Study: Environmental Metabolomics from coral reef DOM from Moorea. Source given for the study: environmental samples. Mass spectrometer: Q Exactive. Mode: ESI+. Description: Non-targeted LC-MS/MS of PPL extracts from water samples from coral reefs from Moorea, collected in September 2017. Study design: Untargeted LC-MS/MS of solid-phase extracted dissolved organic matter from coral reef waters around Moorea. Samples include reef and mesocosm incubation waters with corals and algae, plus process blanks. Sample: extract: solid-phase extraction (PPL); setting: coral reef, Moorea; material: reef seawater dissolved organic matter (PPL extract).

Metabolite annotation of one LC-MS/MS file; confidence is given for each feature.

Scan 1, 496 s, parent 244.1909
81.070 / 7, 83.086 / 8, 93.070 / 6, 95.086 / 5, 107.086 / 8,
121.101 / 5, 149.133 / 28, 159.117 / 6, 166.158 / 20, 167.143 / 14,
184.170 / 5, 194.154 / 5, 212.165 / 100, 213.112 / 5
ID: Likely formula C13H25NO3 ([M+H]+, ion C13H26NO3+). Likely class: Fatty Acyls. (p = 0.99).
Peaks: 81.070 C6H9+; 83.086 C6H11+; 93.070 C7H9+; 95.086 C7H11+; 107.086 C8H11+; 121.101 C9H13+; 149.133 C11H17+ (C2H9NO3 lost); 159.117 C12H15+ (CH11NO3 lost); 166.158 C11H20N+ (C2H6O3 lost); 167.143 C11H19O+ (C2H7NO2 lost); 184.170 C11H22NO+ (C2H4O2 lost); 194.154 C12H20NO+ (CH6O2 lost); 212.165 C12H22NO2+ (CH4O lost)

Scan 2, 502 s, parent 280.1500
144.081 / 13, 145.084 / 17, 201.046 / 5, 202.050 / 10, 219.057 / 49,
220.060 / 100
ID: Not annotated.

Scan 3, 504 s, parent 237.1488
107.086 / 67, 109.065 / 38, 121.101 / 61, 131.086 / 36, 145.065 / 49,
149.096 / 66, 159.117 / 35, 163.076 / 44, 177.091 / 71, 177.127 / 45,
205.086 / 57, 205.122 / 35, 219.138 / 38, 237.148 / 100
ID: Ion formula C14H21O3+; adduct and structure open. (p = 1.00).
Peaks: 107.086 C8H11+; 109.065 C7H9O+; 121.101 C9H13+; 131.086 C10H11+; 149.096 C10H13O+ (C4H8O2 lost); 159.117 C12H15+ (C2H6O3 lost); 163.076 C10H11O2+ (C4H10O lost); 177.091 C11H13O2+ (C3H8O lost); 177.127 C12H17O+ (C2H4O2 lost); 205.122 C13H17O2+ (CH4O lost); 219.138 C14H19O2+ (H2O lost); 237.148 C14H21O3+ precursor

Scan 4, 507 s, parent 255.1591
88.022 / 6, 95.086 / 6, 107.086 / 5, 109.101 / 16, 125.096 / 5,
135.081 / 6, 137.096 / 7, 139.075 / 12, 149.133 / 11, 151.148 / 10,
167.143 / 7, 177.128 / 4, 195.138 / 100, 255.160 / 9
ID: Ion formula C14H23O4+; adduct and structure open. (p = 0.99).
Peaks: 95.086 C7H11+; 107.086 C8H11+; 109.101 C8H13+; 125.096 C8H13O+; 135.081 C9H11O+; 137.096 C9H13O+; 139.075 C8H11O2+; 149.133 C11H17+; 151.148 C11H19+; 167.143 C11H19O+ (C3H4O3 lost); 177.128 C12H17O+ (C2H6O3 lost); 195.138 C12H19O2+ (C2H4O2 lost); 255.160 C14H23O4+ precursor

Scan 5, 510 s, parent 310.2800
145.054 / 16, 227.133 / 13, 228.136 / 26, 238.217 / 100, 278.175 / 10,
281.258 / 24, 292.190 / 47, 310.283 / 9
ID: No annotation.

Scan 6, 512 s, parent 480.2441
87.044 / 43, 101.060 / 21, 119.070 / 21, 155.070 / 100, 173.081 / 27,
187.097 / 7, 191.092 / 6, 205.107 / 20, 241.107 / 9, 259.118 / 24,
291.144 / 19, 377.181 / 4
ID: Likely formula C21H34O11 ([M+NH4]+, ion C21H38NO11+). Likely class: Carboxylic acids and derivatives. (p = 0.99).
Ranked candidates for C21H34O11 [M+NH4]+: COC(=O)CC(C)OC(=O)CC(C)OC(=O)CC(C)OC(=O)CC(C)OC(=O)CC(C)O (in silico): 0.18; not listed: 0.82
Peaks: 87.044 C4H7O2+; 101.060 C5H9O2+; 119.070 C5H11O3+; 155.070 C8H11O3+; 173.081 C8H13O4+; 187.097 C9H15O4+; 191.092 C8H15O5+; 205.107 C9H17O5+; 241.107 C12H17O5+; 259.118 C12H19O6+; 291.144 C13H23O7+; 377.181 C17H29O9+

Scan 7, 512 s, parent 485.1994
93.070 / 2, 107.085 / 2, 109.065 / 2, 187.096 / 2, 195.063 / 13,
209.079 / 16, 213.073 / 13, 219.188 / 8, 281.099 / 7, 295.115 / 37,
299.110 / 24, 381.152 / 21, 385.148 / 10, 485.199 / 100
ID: Likely formula C21H34O11 ([M+Na]+, ion C21H34NaO11+). Likely class: Carboxylic acids and derivatives. (p = 0.97).
Ranked candidates for C21H34O11 [M+Na]+: COC(=O)CC(C)OC(=O)CC(C)OC(=O)CC(C)OC(=O)CC(C)OC(=O)CC(C)O (in silico): 0.23; not listed: 0.77
Peaks: 93.070 C7H9+; 107.085 C8H11+; 109.065 C7H9O+; 187.096 C9H15O4+; 195.063 C8H12NaO4+; 209.079 C9H14NaO4+; 213.073 C8H14NaO5+; 281.099 C12H18NaO6+; 295.115 C13H20NaO6+; 299.110 C12H20NaO7+; 381.152 C17H26NaO8+; 385.148 C16H26NaO9+; 485.199 C21H34NaO11+ precursor

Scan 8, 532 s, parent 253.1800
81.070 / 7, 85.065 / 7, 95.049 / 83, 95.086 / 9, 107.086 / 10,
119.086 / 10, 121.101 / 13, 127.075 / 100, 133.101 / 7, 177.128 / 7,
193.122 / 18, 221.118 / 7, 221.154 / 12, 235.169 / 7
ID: Likely formula C15H24O3 ([M+H]+, ion C15H25O3+). (p = 0.89).
Peaks: 81.070 C6H9+; 85.065 C5H9O+; 95.049 C6H7O+; 95.086 C7H11+; 107.086 C8H11+; 119.086 C9H11+; 121.101 C9H13+; 127.075 C7H11O2+; 133.101 C10H13+; 177.128 C12H17O+ (C3H8O2 lost); 193.122 C12H17O2+ (C3H8O lost); 221.154 C14H21O2+ (CH4O lost); 235.169 C15H23O2+ (H2O lost)

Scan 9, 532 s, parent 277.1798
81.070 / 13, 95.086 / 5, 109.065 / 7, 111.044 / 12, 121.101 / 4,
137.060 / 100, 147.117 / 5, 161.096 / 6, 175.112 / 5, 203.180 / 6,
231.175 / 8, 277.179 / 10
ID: Ion formula C17H25O3+; adduct and structure open. May be an in-source fragment. (p = 1.00).
Peaks: 81.070 C6H9+; 95.086 C7H11+; 109.065 C7H9O+; 111.044 C6H7O2+; 121.101 C9H13+; 137.060 C8H9O2+; 147.117 C11H15+; 161.096 C11H13O+; 175.112 C12H15O+; 203.180 C15H23+ (C2H2O3 lost); 231.175 C16H23O+ (CH2O2 lost); 277.179 C17H25O3+ precursor

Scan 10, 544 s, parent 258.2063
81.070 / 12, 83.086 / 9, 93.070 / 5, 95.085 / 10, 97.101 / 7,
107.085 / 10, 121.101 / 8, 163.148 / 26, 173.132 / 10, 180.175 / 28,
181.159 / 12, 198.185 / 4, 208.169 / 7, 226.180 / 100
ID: Ion formula C14H28NO3+; adduct and structure open. Likely class: Fatty Acyls. (p = 1.00).
Peaks: 81.070 C6H9+; 83.086 C6H11+; 93.070 C7H9+; 95.085 C7H11+; 97.101 C7H13+; 107.085 C8H11+; 121.101 C9H13+; 163.148 C12H19+ (C2H9NO3 lost); 173.132 C13H17+ (CH11NO3 lost); 180.175 C12H22N+ (C2H6O3 lost); 181.159 C12H21O+ (C2H7NO2 lost); 198.185 C12H24NO+ (C2H4O2 lost); 208.169 C13H22NO+ (CH6O2 lost); 226.180 C13H24NO2+ (CH4O lost)

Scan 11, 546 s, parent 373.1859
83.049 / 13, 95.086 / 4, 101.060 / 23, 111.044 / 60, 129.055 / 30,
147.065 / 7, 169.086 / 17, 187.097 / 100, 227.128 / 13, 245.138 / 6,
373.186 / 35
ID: Ion formula C18H29O8+; adduct and structure open. (p = 0.96).
Peaks: 83.049 C5H7O+; 95.086 C7H11+; 101.060 C5H9O2+; 111.044 C6H7O2+; 129.055 C6H9O3+; 147.065 C6H11O4+; 169.086 C9H13O3+; 187.097 C9H15O4+; 227.128 C12H19O4+; 245.138 C12H21O5+; 373.186 C18H29O8+ precursor

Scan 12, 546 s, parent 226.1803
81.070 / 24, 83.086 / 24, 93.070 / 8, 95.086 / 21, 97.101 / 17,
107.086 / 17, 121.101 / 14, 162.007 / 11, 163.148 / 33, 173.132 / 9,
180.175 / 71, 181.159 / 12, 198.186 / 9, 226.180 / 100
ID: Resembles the [M+H-H2O]+ spectrum of Brassylic acid (O=C(O)CCCCCCCCCCCC(=O)O, m/z 227.1642); the precursor differs by +HN -O. Ion formula C13H24NO2+. The link is tentative. Possibly an in-source product of 10.
Peaks: 81.070 C6H9+; 83.086 C6H11+; 93.070 C7H9+; 95.086 C7H11+; 97.101 C7H13+; 107.086 C8H11+; 121.101 C9H13+; 163.148 C12H19+ (CH5NO2 lost); 173.132 C13H17+ (2 H2O + NH3 lost); 180.175 C12H22N+ (CH2O2 lost); 181.159 C12H21O+ (CH3NO lost); 226.180 C13H24NO2+ precursor

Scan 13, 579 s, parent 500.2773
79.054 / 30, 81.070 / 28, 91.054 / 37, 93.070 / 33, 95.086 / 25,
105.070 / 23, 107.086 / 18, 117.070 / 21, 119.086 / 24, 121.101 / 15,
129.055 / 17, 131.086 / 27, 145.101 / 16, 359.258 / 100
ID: Fragments are those of a lysophosphatidylethanolamine. Mass fits LPE 20:5, C25H42NO7P, as [M+H]+. Double-bond position and branching are not determined.
Peaks: 79.054 C6H7+; 81.070 C6H9+; 91.054 C7H7+; 93.070 C7H9+; 95.086 C7H11+; 105.070 C8H9+; 107.086 C8H11+; 117.070 C9H9+; 119.086 C9H11+; 121.101 C9H13+; 129.055 C6H9O3+; 131.086 C10H11+; 145.101 C11H13+; 359.258 C23H35O3+

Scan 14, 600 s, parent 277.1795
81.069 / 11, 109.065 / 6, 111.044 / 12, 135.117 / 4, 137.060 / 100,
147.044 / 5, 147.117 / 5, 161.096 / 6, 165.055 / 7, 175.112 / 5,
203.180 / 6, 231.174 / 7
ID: Ion formula C17H25O3+; adduct and structure open. (p = 1.00).
Peaks: 81.069 C6H9+; 109.065 C7H9O+; 111.044 C6H7O2+; 135.117 C10H15+; 137.060 C8H9O2+; 147.044 C9H7O2+; 147.117 C11H15+; 161.096 C11H13O+; 165.055 C9H9O3+; 175.112 C12H15O+; 203.180 C15H23+ (C2H2O3 lost); 231.174 C16H23O+ (CH2O2 lost)

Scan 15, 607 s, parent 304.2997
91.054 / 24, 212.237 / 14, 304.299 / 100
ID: [M]+ of C21H38N: Benzododecinium, CCCCCCCCCCCC[N+](C)(C)Cc1ccccc1, or an isomer much like it. Likely class: Benzene and substituted derivatives. (p = 0.97).
Ranked candidates for C21H38N [M]+: Benzododecinium, CCCCCCCCCCCC[N+](C)(C)Cc1ccccc1: 0.97; not listed: 0.03
Peaks: 91.054 C7H7+; 212.237 C14H30N+ (C7H8 lost); 304.299 C21H38N+ precursor

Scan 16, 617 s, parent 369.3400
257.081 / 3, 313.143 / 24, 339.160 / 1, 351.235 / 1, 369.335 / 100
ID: No confident match or formula.

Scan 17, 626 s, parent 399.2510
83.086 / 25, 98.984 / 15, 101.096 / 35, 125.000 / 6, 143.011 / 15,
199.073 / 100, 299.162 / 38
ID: Level 2: Tri(butoxyethyl)phosphate | C18H39O7P | [M+H]+ | CCCCOCCOP(=O)(OCCOCCCC)OCCOCCCC.
Peaks: 83.086 C6H11+; 98.984 H4O4P+; 101.096 C6H13O+ (*CCOCCCC); 125.000 C2H6O4P+; 143.011 C2H8O5P+; 199.073 C6H16O5P+; 299.162 C12H28O6P+ (*OP(=O)(OCCOCCCC)OCCOCCCC)

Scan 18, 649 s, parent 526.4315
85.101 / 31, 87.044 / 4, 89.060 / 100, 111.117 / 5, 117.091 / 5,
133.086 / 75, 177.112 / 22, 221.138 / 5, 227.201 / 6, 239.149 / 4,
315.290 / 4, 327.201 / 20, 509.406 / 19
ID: Likely formula C27H56O8 ([M+NH4]+, ion C27H60NO8+). Likely class: Organooxygen compounds. (p = 0.96).
Ranked candidates for C27H56O8 [M+NH4]+: CCCCCCCCCCCCCOCCOCCOCCOCCOCCOCCOCCO: 0.19; CCCCCCCCCCCC(C)OCCOCCOCCOCCOCCOCCOCCO (in silico): 0.10; not listed: 0.71
Peaks: 85.101 C6H13+; 87.044 C4H7O2+; 111.117 C8H15+; 117.091 C6H13O2+; 227.201 C14H27O2+; 239.149 C10H23O6+; 327.201 C14H31O8+; 509.406 C27H57O8+ (NH3 lost)

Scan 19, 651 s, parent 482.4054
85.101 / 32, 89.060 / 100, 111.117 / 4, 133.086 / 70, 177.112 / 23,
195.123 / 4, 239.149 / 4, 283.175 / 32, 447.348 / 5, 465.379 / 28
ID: Likely formula C25H52O7 ([M+NH4]+, ion C25H56NO7+). Likely class: Organooxygen compounds. (p = 0.99).
Ranked candidates for C25H52O7 [M+NH4]+: CCCCCCCCCCCCCOCCOCCOCCOCCOCCOCCO: 0.30; CC(C)CCCCCCCCCCOCCOCCOCCOCCOCCOCCO: 0.09; not listed: 0.61
Peaks: 85.101 C6H13+; 111.117 C8H15+; 195.123 C8H19O5+; 239.149 C10H23O6+; 283.175 C12H27O7+; 465.379 C25H53O7+ (NH3 lost)

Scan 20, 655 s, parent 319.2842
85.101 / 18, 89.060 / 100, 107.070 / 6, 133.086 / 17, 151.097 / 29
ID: Formula C18H38O4, ion [M+H]+. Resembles Triethylene Glycol Monododecyl Ether (CCCCCCCCCCCCOCCOCCOCCO) but not peak for peak; possibly an isomer. The spectrum does not place double bonds or branches.
Peaks: 85.101 C6H13+; 107.070 C4H11O3+; 151.097 C6H15O4+

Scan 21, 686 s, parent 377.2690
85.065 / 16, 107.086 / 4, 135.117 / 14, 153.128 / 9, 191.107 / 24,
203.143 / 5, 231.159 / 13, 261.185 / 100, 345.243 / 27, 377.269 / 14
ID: Ion formula C23H37O4+; adduct and structure open. (p = 0.99).
Peaks: 85.065 C5H9O+; 107.086 C8H11+; 135.117 C10H15+; 153.128 C10H17O+; 191.107 C12H15O2+; 203.143 C14H19O+; 231.159 C12H23O4+; 261.185 C17H25O2+; 345.243 C22H33O3+ (CH4O lost); 377.269 C23H37O4+ precursor

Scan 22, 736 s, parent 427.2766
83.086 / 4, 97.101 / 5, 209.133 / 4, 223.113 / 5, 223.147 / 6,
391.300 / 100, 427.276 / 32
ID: Unknown.

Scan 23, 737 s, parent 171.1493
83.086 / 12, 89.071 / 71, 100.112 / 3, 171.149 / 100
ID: Likely formula C9H18N2O ([M+H]+, ion C9H19N2O+). (p = 0.94).
Ranked candidates for C9H18N2O [M+H]+: 2-amino-N-cyclohexylpropanamide, CC(N)C(=O)NC1CCCCC1: 0.08; 2-(methylamino)-N-(1-methylcyclopentyl)acetamide, CNCC(=O)NC1(C)CCCC1: 0.04; 1-Cyclohexyl-3-ethylurea, CCNC(=O)NC1CCCCC1: 0.04; not listed: 0.84
Peaks: 83.086 C6H11+ (C3H8N2O lost); 89.071 C3H9N2O+ (C6H10 lost); 100.112 C6H14N+ (C3H5NO lost); 171.149 C9H19N2O+ precursor

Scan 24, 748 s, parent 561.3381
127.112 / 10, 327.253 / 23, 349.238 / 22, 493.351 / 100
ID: Not annotated.

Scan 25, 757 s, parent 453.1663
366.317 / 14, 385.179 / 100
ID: No confident match or formula.

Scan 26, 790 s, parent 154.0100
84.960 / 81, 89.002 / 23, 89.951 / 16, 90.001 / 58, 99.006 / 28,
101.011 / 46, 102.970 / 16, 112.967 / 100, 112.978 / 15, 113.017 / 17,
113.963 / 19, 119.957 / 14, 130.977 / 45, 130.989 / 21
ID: Unassigned.

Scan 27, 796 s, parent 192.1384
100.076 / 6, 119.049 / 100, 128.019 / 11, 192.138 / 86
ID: Ion formula C12H18NO+; adduct and structure open. Likely class: Benzene and substituted derivatives. (p = 1.00).
Peaks: 100.076 C5H10NO+ (C7H8 lost); 119.049 C8H7O+ (C4H11N lost); 192.138 C12H18NO+ precursor
